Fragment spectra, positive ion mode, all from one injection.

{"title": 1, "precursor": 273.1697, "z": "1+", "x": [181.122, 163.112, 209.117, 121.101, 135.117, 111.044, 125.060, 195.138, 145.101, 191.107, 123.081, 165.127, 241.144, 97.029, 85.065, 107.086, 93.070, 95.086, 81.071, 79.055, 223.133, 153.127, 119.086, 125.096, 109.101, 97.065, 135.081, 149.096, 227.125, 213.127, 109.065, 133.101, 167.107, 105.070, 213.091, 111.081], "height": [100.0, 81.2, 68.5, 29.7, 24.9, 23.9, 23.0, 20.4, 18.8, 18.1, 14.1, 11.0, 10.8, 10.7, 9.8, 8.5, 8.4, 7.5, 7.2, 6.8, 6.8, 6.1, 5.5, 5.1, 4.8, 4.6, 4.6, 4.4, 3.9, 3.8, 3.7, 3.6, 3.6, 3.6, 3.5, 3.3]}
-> Likely formula C14H24O5 ([M+H]+, ion C14H25O5+). tR 8.5 min.
Fragment ions: 241.144 C13H21O4+ (CH4O lost) | 223.133 C13H19O3+ (CH6O2 lost) | 209.117 C12H17O3+ (C2H8O2 lost) | 195.138 C12H19O2+ (C2H6O3 lost) | 191.107 C12H15O2+ (C2H10O3 lost) | 181.122 C11H17O2+ (C3H8O3 lost) | 165.127 C11H17O+ | 163.112 C11H15O+ | 153.127 C10H17O+ | 149.096 C10H13O+ | 145.101 C11H13+ | 135.117 C10H15+ | 135.081 C9H11O+ | 125.096 C8H13O+ | 125.060 C7H9O2+ | 123.081 C8H11O+ | 121.101 C9H13+ | 119.086 C9H11+ | 111.044 C6H7O2+ | 109.101 C8H13+ | 107.086 C8H11+ | 97.065 C6H9O+ | 97.029 C5H5O2+ | 95.086 C7H11+ | 93.070 C7H9+ | 85.065 C5H9O+ | 81.071 C6H9+ | 79.055 C6H7+
Chance of each structure for C14H24O5 [M+H]+: dimethyl 4-oxododecanedioate, COC(=O)CCCCCCCC(=O)CCC(=O)OC, p=0.11 | other, p=0.89

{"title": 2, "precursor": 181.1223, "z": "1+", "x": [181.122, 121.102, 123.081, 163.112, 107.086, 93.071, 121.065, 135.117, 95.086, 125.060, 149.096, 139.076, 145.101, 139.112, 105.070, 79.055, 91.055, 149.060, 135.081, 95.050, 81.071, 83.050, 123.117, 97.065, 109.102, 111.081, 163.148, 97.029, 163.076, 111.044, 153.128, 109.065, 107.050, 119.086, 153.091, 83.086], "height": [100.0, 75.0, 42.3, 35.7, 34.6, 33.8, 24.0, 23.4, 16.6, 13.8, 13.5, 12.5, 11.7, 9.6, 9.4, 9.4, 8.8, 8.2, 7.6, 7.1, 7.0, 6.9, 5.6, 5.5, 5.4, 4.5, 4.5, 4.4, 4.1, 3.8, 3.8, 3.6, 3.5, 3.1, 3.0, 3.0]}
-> Ion formula C11H17O2+; adduct and structure open. tR 8.5 min.
Fragment ions: 181.122 precursor | 163.112 C11H15O+ (H2O lost) | 153.128 C10H17O+ (CO lost) | 153.091 C9H13O2+ (C2H4 lost) | 149.096 C10H13O+ (CH4O lost) | 145.101 C11H13+ (2 H2O lost) | 139.112 C9H15O+ (C2H2O lost) | 139.076 C8H11O2+ (C3H6 lost) | 135.117 C10H15+ (CH2O2 lost) | 135.081 C9H11O+ (C2H6O lost) | 125.060 C7H9O2+ (C4H8 lost) | 123.117 C9H15+ (C2H2O2 lost) | 123.081 C8H11O+ (C3H6O lost) | 121.102 C9H13+ (C2H4O2 lost) | 121.065 C8H9O+ (C3H8O lost) | 119.086 C9H11+ (C2H6O2 lost) | 111.081 C7H11O+ (C4H6O lost) | 111.044 C6H7O2+ (C5H10 lost) | 109.102 C8H13+ (C3H4O2 lost) | 109.065 C7H9O+ (C4H8O lost) | 107.086 C8H11+ (C3H6O2 lost) | 107.050 C7H7O+ (C4H10O lost) | 105.070 C8H9+ (C3H8O2 lost) | 97.065 C6H9O+ (C5H8O lost) | 97.029 C5H5O2+ (C6H12 lost) | 95.086 C7H11+ (C4H6O2 lost) | 95.050 C6H7O+ (C5H10O lost) | 93.071 C7H9+ (C4H8O2 lost) | 91.055 C7H7+ (C4H10O2 lost) | 83.050 C5H7O+ (C6H10O lost) | 81.071 C6H9+ | 79.055 C6H7+

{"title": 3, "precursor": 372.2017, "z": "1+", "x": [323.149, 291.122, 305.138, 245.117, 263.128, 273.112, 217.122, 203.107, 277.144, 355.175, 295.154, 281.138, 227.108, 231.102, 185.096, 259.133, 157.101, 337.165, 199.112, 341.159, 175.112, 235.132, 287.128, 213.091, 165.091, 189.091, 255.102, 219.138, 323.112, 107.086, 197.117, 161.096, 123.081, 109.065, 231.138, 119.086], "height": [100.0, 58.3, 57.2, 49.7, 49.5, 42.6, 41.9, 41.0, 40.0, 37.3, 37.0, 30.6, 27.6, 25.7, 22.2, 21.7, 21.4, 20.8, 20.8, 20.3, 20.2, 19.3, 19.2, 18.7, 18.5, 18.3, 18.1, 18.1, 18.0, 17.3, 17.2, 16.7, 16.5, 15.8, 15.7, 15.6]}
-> Likely formula C18H26O7 ([M+NH4]+, ion C18H30NO7+). tR 8.5 min.
Fragment ions: 337.165 C18H25O6+ (H2O + NH3 lost) | 323.149 C17H23O6+ (CH7NO lost) | 305.138 C17H21O5+ (CH9NO2 lost) | 295.154 C16H23O5+ (C2H7NO2 lost) | 287.128 C17H19O4+ (CH11NO3 lost) | 277.144 C16H21O4+ (C2H9NO3 lost) | 273.112 C16H17O4+ (C2H13NO3 lost) | 263.128 C15H19O4+ | 259.133 C16H19O3+ | 255.102 C16H15O3+ | 245.117 C15H17O3+ | 227.108 C15H15O2+ | 219.138 C14H19O2+ | 203.107 C13H15O2+ | 199.112 C14H15O+ | 197.117 C11H17O3+ | 189.091 C12H13O2+ | 185.096 C13H13O+ | 175.112 C12H15O+ | 165.091 C10H13O2+ | 161.096 C11H13O+ | 157.101 C12H13+ | 123.081 C8H11O+ | 119.086 C9H11+ | 109.065 C7H9O+ | 107.086 C8H11+

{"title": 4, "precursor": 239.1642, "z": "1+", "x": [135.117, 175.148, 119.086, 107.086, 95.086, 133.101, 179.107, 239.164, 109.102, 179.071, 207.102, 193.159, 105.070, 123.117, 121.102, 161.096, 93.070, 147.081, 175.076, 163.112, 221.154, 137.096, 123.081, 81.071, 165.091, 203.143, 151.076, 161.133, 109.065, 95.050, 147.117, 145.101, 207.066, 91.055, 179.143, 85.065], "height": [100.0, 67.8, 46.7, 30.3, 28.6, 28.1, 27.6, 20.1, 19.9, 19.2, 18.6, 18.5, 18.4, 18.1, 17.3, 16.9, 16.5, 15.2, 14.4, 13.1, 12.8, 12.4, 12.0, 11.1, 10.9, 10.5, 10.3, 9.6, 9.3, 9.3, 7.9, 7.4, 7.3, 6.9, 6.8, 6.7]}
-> Level 3: related to the [M+H-H2O]+ ion of 5-hydroxyculmorin, CC1(C)C(O)CCC2(C)C3C(O)CC2(C)C(O)C31, with +O -CH2 (+1.9793 Da). That gives C14H23O3+. The formula is firmer than the structure. tR 8.6 min.
Fragment ions: 239.164 precursor | 221.154 C14H21O2+ (H2O lost) | 203.143 C14H19O+ (2 H2O lost) | 193.159 C13H21O+ (CH2O2 lost) | 179.143 C12H19O+ (C2H4O2 lost) | 179.107 C11H15O2+ (C3H8O lost) | 175.148 C13H19+ (CH2O2 + H2O lost) | 165.091 C10H13O2+ (C4H10O lost) | 163.112 C11H15O+ (C3H8O2 lost) | 161.133 C12H17+ (C2H6O3 lost) | 161.096 C11H13O+ (C3H10O2 lost) | 151.076 C9H11O2+ (C5H12O lost) | 147.117 C11H15+ (C3H8O3 lost) | 145.101 C11H13+ (C3H10O3 lost) | 137.096 C9H13O+ | 135.117 C10H15+ | 133.101 C10H13+ | 123.117 C9H15+ | 123.081 C8H11O+ | 121.102 C9H13+ | 119.086 C9H11+ | 109.102 C8H13+ | 109.065 C7H9O+ | 107.086 C8H11+ | 105.070 C8H9+ | 95.086 C7H11+ | 95.050 C6H7O+ | 93.070 C7H9+ | 91.055 C7H7+ | 85.065 C5H9O+ | 81.071 C6H9+

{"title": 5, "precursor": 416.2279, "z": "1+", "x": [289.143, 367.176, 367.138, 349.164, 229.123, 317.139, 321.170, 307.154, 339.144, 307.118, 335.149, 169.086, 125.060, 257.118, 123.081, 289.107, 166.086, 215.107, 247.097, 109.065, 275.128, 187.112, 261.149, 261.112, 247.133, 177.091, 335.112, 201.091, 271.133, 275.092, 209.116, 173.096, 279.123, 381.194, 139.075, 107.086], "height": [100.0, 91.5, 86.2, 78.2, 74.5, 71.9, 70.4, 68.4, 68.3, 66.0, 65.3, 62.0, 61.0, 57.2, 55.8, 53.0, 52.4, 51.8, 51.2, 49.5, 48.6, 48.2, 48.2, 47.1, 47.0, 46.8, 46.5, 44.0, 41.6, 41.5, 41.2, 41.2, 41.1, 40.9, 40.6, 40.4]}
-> Ion formula C20H34NO8+; adduct and structure open. tR 8.6 min.
Fragment ions: 367.176 C19H27O7+ (CH7NO lost) | 349.164 C19H25O6+ (CH9NO2 lost) | 339.144 C17H23O7+ (C3H11NO lost) | 335.149 C18H23O6+ (C2H11NO2 lost) | 321.170 C18H25O5+ (C2H9NO3 lost) | 317.139 C18H21O5+ (C2H13NO3 lost) | 307.154 C17H23O5+ | 289.143 C17H21O4+ | 271.133 C17H19O3+ | 215.107 C14H15O2+ | 201.091 C13H13O2+ | 187.112 C13H15O+ | 177.091 C11H13O2+ | 173.096 C12H13O+ | 169.086 C9H13O3+ | 166.086 C9H12NO2+ | 139.075 C8H11O2+ | 125.060 C7H9O2+ | 123.081 C8H11O+ | 109.065 C7H9O+ | 107.086 C8H11+

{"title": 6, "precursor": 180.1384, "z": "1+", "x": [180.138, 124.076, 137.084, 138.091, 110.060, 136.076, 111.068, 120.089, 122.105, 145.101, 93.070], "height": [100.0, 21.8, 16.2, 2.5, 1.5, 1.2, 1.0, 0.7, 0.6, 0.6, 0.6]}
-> Ion formula C11H18NO+; adduct and structure open. tR 8.7 min.
Fragment ions: 180.138 precursor | 138.091 C8H12NO+ (C3H6 lost) | 137.084 C8H11NO+• | 136.076 C8H10NO+ (C3H8 lost) | 124.076 C7H10NO+ (C4H8 lost) | 110.060 C6H8NO+ (C5H10 lost)

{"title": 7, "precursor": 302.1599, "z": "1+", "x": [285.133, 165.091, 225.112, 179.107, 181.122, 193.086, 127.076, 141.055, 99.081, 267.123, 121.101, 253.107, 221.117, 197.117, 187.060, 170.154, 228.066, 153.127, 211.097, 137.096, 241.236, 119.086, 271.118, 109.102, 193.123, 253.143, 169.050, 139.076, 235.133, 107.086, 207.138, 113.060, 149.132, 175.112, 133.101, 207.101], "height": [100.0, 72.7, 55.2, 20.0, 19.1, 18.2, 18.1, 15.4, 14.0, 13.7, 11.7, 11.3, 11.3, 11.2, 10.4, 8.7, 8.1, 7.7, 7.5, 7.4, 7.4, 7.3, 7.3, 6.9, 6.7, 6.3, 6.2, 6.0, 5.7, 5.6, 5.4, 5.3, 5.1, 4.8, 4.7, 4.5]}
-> Likely formula C14H20O6 ([M+NH4]+, ion C14H24NO6+). tR 8.9 min.
Fragment ions: 285.133 C14H21O6+ (NH3 lost) | 271.118 C13H19O6+ (CH5N lost) | 267.123 C14H19O5+ (H2O + NH3 lost) | 253.107 C13H17O5+ (CH7NO lost) | 225.112 C12H17O4+ (C2H7NO2 lost) | 221.117 C13H17O3+ (CH7NO3 lost) | 211.097 C11H15O4+ (C3H9NO2 lost) | 207.138 C13H19O2+ (CH5NO4 lost) | 207.101 C12H15O3+ (C2H9NO3 lost) | 197.117 C11H17O3+ | 193.123 C12H17O2+ | 193.086 C11H13O3+ | 187.060 C8H11O5+ | 181.122 C11H17O2+ | 179.107 C11H15O2+ | 175.112 C12H15O+ | 170.154 C10H20NO+ | 169.050 C8H9O4+ | 165.091 C10H13O2+ | 153.127 C10H17O+ | 149.132 C11H17+ | 141.055 C7H9O3+ | 139.076 C8H11O2+ | 137.096 C9H13O+ | 133.101 C10H13+ | 127.076 C7H11O2+ | 121.101 C9H13+ | 119.086 C9H11+ | 113.060 C6H9O2+ | 109.102 C8H13+ | 107.086 C8H11+ | 99.081 C6H11O+

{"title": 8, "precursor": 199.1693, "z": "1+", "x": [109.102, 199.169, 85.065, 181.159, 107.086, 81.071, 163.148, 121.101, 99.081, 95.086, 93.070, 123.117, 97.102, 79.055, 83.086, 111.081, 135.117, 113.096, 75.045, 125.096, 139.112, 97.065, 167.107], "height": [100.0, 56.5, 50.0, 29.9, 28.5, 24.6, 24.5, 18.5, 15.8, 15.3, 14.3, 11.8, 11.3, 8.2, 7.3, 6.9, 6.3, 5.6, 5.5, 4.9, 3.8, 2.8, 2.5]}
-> Ion formula C12H23O2+; adduct and structure open. tR 9.0 min.
Fragment ions: 199.169 precursor | 181.159 C12H21O+ (H2O lost) | 163.148 C12H19+ (2 H2O lost) | 135.117 C10H15+ (C2H8O2 lost) | 125.096 C8H13O+ (C4H10O lost) | 123.117 C9H15+ (C3H8O2 lost) | 121.101 C9H13+ (C3H10O2 lost) | 113.096 C7H13O+ (C5H10O lost) | 111.081 C7H11O+ (C5H12O lost) | 109.102 C8H13+ (C4H10O2 lost) | 107.086 C8H11+ (C4H12O2 lost) | 99.081 C6H11O+ | 97.102 C7H13+ | 95.086 C7H11+ | 93.070 C7H9+ | 85.065 C5H9O+ | 83.086 C6H11+ | 81.071 C6H9+ | 79.055 C6H7+ | 75.045 C3H7O2+

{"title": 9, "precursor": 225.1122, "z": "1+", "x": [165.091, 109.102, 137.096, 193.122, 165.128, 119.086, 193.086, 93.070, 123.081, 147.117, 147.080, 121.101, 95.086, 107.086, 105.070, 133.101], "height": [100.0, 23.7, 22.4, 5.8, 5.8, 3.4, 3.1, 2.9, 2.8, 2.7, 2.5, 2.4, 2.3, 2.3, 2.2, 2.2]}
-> Likely formula C12H16O4 ([M+H]+, ion C12H17O4+). tR 9.1 min.
Fragment ions: 165.091 C10H13O2+ (C2H4O2 lost) | 137.096 C9H13O+ (C3H4O3 lost) | 109.102 C8H13+
Chance of each structure for C12H16O4 [M+H]+: COC(=O)C12CCC(C)(C(=O)C1=O)C2(C)C, p=0.25 | CC(=O)OC1CC2C(=O)C(=O)C1(C)C2(C)C, p=0.25 | methyl 5-methyl-2,6-dioxobicyclo[3.3.1]nonane-1-carboxylate, COC(=O)C12CCC(=O)C(C)(CCC1=O)C2, p=0.12 | C=C(C)C1(C(=O)OC)CCC(=O)C(C)C1=O, p=0.09 | other, p=0.29

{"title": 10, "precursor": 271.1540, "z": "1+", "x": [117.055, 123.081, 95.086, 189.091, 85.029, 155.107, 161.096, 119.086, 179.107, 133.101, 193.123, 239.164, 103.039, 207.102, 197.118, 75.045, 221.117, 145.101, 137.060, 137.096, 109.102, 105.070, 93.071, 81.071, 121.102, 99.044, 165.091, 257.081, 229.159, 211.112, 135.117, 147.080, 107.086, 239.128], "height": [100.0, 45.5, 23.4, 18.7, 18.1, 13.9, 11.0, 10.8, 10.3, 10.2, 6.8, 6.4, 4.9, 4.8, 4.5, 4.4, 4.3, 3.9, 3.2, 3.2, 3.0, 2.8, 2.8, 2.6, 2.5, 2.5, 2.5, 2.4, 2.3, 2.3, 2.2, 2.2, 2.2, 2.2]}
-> Likely formula C14H22O5 ([M+H]+, ion C14H23O5+). tR 9.1 min.
Fragment ions: 221.117 C13H17O3+ (CH6O2 lost) | 207.102 C12H15O3+ (C2H8O2 lost) | 197.118 C11H17O3+ (C3H6O2 lost) | 193.123 C12H17O2+ (C2H6O3 lost) | 189.091 C12H13O2+ (C2H10O3 lost) | 179.107 C11H15O2+ (C3H8O3 lost) | 161.096 C11H13O+ | 155.107 C9H15O2+ | 133.101 C10H13+ | 123.081 C8H11O+ | 119.086 C9H11+ | 117.055 C5H9O3+ | 103.039 C4H7O3+ | 95.086 C7H11+ | 85.029 C4H5O2+ | 75.045 C3H7O2+

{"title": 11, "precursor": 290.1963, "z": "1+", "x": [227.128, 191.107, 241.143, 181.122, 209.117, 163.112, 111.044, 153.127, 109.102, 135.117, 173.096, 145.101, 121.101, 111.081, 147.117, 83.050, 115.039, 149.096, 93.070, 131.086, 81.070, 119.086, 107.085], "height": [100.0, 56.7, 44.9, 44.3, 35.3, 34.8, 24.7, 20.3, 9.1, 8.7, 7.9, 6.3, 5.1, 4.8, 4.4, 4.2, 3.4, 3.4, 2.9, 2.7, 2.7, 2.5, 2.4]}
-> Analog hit: 4-Oxododecanedioic acid | O=C(O)CCCCCCCC(=O)CCC(=O)O | [M+NH4]+ | delta +28.0313 | +C2H4. So [M+NH4]+ of C14H24O5. Treat the relationship as a lead only. tR 9.1 min.
Fragment ions: 227.128 C12H19O4+ (C2H9NO lost) | 209.117 C12H17O3+ (C2H11NO2 lost) | 191.107 C12H15O2+ (C2H13NO3 lost) | 181.122 C11H17O2+ | 173.096 C12H13O+ | 163.112 C11H15O+ | 153.127 C10H17O+ | 149.096 C10H13O+ | 147.117 C11H15+ | 145.101 C11H13+ | 135.117 C10H15+ | 121.101 C9H13+ | 119.086 C9H11+ | 111.081 C7H11O+ | 111.044 C6H7O2+ | 109.102 C8H13+ | 107.085 C8H11+ | 93.070 C7H9+ | 83.050 C5H7O+

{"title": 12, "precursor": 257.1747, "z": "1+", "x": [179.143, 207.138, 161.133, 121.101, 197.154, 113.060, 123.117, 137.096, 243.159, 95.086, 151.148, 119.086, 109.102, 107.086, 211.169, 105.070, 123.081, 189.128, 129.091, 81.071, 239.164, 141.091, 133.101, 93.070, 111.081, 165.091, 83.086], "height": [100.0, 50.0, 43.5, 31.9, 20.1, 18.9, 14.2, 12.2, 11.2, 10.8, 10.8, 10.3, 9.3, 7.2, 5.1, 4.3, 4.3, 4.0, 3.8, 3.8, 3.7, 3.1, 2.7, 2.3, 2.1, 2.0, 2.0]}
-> Ion formula C14H25O4+; adduct and structure open. tR 9.2 min.
Fragment ions: 243.159 C13H23O4+ (CH2 lost) | 211.169 C13H23O2+ (CH2O2 lost) | 207.138 C13H19O2+ (CH6O2 lost) | 197.154 C12H21O2+ (C2H4O2 lost) | 179.143 C12H19O+ (C2H6O3 lost) | 161.133 C12H17+ (C2H8O4 lost) | 151.148 C11H19+ | 137.096 C9H13O+ | 123.117 C9H15+ | 123.081 C8H11O+ | 121.101 C9H13+ | 119.086 C9H11+ | 113.060 C6H9O2+ | 109.102 C8H13+ | 107.086 C8H11+ | 105.070 C8H9+ | 95.086 C7H11+

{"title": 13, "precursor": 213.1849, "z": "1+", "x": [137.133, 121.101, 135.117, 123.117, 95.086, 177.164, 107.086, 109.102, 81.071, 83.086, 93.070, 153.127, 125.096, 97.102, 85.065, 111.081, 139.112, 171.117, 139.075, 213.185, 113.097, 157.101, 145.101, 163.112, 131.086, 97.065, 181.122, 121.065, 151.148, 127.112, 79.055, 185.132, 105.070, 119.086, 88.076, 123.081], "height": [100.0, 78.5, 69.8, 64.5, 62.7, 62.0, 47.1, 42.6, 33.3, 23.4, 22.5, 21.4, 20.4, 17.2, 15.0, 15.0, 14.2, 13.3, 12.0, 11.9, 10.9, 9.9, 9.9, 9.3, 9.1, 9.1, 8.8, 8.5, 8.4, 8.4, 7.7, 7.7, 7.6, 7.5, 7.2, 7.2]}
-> Likely formula C13H24O2 ([M+H]+, ion C13H25O2+). tR 9.2 min.
Fragment ions: 213.185 precursor | 177.164 C13H21+ (2 H2O lost) | 153.127 C10H17O+ (C3H8O lost) | 151.148 C11H19+ (C2H6O2 lost) | 139.112 C9H15O+ (C4H10O lost) | 137.133 C10H17+ (C3H8O2 lost) | 135.117 C10H15+ (C3H10O2 lost) | 127.112 C8H15O+ (C5H10O lost) | 125.096 C8H13O+ (C5H12O lost) | 123.117 C9H15+ (C4H10O2 lost) | 113.097 C7H13O+ | 111.081 C7H11O+ | 109.102 C8H13+ | 107.086 C8H11+ | 105.070 C8H9+ | 97.102 C7H13+ | 97.065 C6H9O+ | 95.086 C7H11+ | 93.070 C7H9+ | 85.065 C5H9O+ | 83.086 C6H11+ | 81.071 C6H9+ | 79.055 C6H7+

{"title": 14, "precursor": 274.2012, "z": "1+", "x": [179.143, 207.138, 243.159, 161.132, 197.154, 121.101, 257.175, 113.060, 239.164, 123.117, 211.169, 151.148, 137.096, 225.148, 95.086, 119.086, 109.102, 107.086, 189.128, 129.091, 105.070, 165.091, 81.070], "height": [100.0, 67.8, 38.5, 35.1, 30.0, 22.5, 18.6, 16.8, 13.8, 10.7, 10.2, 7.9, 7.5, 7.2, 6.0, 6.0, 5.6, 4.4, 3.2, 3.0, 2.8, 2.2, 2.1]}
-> Ion formula C14H28NO4+; adduct and structure open. tR 9.2 min.
Fragment ions: 257.175 C14H25O4+ (NH3 lost) | 243.159 C13H23O4+ (CH5N lost) | 239.164 C14H23O3+ (H2O + NH3 lost) | 225.148 C13H21O3+ (CH7NO lost) | 211.169 C13H23O2+ (CH5NO2 lost) | 207.138 C13H19O2+ (CH9NO2 lost) | 197.154 C12H21O2+ (C2H7NO2 lost) | 179.143 C12H19O+ (C2H9NO3 lost) | 161.132 C12H17+ | 151.148 C11H19+ | 137.096 C9H13O+ | 123.117 C9H15+ | 121.101 C9H13+ | 119.086 C9H11+ | 113.060 C6H9O2+ | 109.102 C8H13+ | 107.086 C8H11+ | 95.086 C7H11+

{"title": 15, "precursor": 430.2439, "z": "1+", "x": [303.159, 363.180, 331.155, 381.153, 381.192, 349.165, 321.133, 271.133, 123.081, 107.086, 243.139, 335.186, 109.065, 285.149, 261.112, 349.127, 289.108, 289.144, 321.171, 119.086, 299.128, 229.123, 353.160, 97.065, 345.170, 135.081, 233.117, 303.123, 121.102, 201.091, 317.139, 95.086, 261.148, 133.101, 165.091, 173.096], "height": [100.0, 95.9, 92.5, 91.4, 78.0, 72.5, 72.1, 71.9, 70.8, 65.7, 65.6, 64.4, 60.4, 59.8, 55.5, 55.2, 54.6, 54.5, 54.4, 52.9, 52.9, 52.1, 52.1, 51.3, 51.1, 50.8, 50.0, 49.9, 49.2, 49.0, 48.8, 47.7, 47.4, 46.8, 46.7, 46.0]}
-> Likely formula C21H32O8 ([M+NH4]+, ion C21H36NO8+). tR 9.2 min.
Fragment ions: 381.192 C20H29O7+ (CH7NO lost) | 363.180 C20H27O6+ (CH9NO2 lost) | 353.160 C18H25O7+ (C3H11NO lost) | 349.165 C19H25O6+ (C2H11NO2 lost) | 345.170 C20H25O5+ (CH11NO3 lost) | 335.186 C19H27O5+ (C2H9NO3 lost) | 331.155 C19H23O5+ (C2H13NO3 lost) | 321.171 C18H25O5+ | 317.139 C18H21O5+ | 303.159 C18H23O4+ | 299.128 C18H19O4+ | 285.149 C18H21O3+ | 229.123 C15H17O2+ | 201.091 C13H13O2+ | 173.096 C12H13O+ | 165.091 C10H13O2+ | 135.081 C9H11O+ | 133.101 C10H13+ | 123.081 C8H11O+ | 121.102 C9H13+ | 119.086 C9H11+ | 109.065 C7H9O+ | 107.086 C8H11+ | 97.065 C6H9O+ | 95.086 C7H11+

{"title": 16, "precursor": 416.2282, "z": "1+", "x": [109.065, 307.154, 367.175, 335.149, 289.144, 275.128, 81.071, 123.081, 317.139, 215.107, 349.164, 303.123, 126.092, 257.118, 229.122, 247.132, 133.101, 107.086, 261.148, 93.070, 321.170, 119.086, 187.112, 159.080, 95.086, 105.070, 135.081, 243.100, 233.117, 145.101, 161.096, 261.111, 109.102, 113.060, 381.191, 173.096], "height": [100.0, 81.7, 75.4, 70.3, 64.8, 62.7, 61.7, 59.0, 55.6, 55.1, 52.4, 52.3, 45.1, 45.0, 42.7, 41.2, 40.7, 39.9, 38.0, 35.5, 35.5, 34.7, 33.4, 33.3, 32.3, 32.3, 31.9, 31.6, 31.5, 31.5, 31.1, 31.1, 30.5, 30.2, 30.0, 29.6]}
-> Ion formula C20H34NO8+; adduct and structure open. tR 9.2 min.
Fragment ions: 381.191 C20H29O7+ (H2O + NH3 lost) | 367.175 C19H27O7+ (CH7NO lost) | 335.149 C18H23O6+ (C2H11NO2 lost) | 321.170 C18H25O5+ (C2H9NO3 lost) | 317.139 C18H21O5+ (C2H13NO3 lost) | 307.154 C17H23O5+ | 303.123 C17H19O5+ | 289.144 C17H21O4+ | 215.107 C14H15O2+ | 187.112 C13H15O+ | 173.096 C12H13O+ | 161.096 C11H13O+ | 159.080 C11H11O+ | 145.101 C11H13+ | 135.081 C9H11O+ | 133.101 C10H13+ | 123.081 C8H11O+ | 119.086 C9H11+ | 113.060 C6H9O2+ | 109.102 C8H13+ | 109.065 C7H9O+ | 107.086 C8H11+ | 105.070 C8H9+ | 95.086 C7H11+ | 93.070 C7H9+ | 81.071 C6H9+

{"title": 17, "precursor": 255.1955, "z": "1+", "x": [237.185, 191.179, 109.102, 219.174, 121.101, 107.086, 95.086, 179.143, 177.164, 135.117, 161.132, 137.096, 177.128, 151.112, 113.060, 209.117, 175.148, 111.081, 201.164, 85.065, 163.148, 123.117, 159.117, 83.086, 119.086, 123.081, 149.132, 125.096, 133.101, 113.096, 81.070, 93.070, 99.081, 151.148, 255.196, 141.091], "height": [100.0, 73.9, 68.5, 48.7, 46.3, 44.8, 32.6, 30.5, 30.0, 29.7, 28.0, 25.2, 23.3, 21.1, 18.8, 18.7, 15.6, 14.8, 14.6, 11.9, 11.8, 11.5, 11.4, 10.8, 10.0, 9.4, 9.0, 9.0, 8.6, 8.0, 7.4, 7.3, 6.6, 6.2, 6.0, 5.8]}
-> Ion formula C15H27O3+; adduct and structure open. tR 9.2 min.
Fragment ions: 255.196 precursor | 237.185 C15H25O2+ (H2O lost) | 219.174 C15H23O+ (2 H2O lost) | 201.164 C15H21+ (3 H2O lost) | 191.179 C14H23+ (CH2O2 + H2O lost) | 179.143 C12H19O+ (C3H8O2 lost) | 177.164 C13H21+ (C2H6O3 lost) | 177.128 C12H17O+ (C3H10O2 lost) | 175.148 C13H19+ (C2H8O3 lost) | 163.148 C12H19+ (C3H8O3 lost) | 161.132 C12H17+ (C3H10O3 lost) | 159.117 C12H15+ (C3H12O3 lost) | 151.148 C11H19+ | 151.112 C10H15O+ | 149.132 C11H17+ | 141.091 C8H13O2+ | 137.096 C9H13O+ | 135.117 C10H15+ | 133.101 C10H13+ | 125.096 C8H13O+ | 123.117 C9H15+ | 123.081 C8H11O+ | 121.101 C9H13+ | 119.086 C9H11+ | 113.096 C7H13O+ | 113.060 C6H9O2+ | 111.081 C7H11O+ | 109.102 C8H13+ | 107.086 C8H11+ | 99.081 C6H11O+ | 95.086 C7H11+ | 93.070 C7H9+ | 85.065 C5H9O+ | 83.086 C6H11+ | 81.070 C6H9+

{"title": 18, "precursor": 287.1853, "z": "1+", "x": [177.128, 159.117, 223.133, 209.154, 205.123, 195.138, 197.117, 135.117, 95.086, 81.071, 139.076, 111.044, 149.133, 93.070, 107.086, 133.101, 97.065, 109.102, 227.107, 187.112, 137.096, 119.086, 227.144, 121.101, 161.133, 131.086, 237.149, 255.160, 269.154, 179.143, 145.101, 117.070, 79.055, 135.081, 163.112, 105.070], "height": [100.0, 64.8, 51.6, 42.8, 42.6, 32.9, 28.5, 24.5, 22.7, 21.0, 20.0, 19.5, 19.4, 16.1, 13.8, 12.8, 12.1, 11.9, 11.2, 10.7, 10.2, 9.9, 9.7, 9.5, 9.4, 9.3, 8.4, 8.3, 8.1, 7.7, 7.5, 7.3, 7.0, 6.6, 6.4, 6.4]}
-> Likely formula C15H26O5 ([M+H]+, ion C15H27O5+). tR 9.3 min.
Fragment ions: 255.160 C14H23O4+ (CH4O lost) | 237.149 C14H21O3+ (CH6O2 lost) | 223.133 C13H19O3+ (C2H8O2 lost) | 209.154 C13H21O2+ (C2H6O3 lost) | 205.123 C13H17O2+ (C2H10O3 lost) | 197.117 C11H17O3+ (C4H10O2 lost) | 195.138 C12H19O2+ (C3H8O3 lost) | 187.112 C13H15O+ | 179.143 C12H19O+ | 177.128 C12H17O+ | 161.133 C12H17+ | 159.117 C12H15+ | 149.133 C11H17+ | 145.101 C11H13+ | 139.076 C8H11O2+ | 137.096 C9H13O+ | 135.117 C10H15+ | 135.081 C9H11O+ | 133.101 C10H13+ | 131.086 C10H11+ | 121.101 C9H13+ | 119.086 C9H11+ | 117.070 C9H9+ | 111.044 C6H7O2+ | 109.102 C8H13+ | 107.086 C8H11+ | 105.070 C8H9+ | 97.065 C6H9O+ | 95.086 C7H11+ | 93.070 C7H9+ | 81.071 C6H9+ | 79.055 C6H7+

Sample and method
Source given for the study: environmental samples
Acquired on: Q Exactive
Material: seawater dissolved organic matter
Extract: solid-phase extraction, PPL cartridge
Setting: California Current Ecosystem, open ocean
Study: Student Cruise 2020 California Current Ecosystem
Keywords: DOM, Ocean, CCE
MassIVE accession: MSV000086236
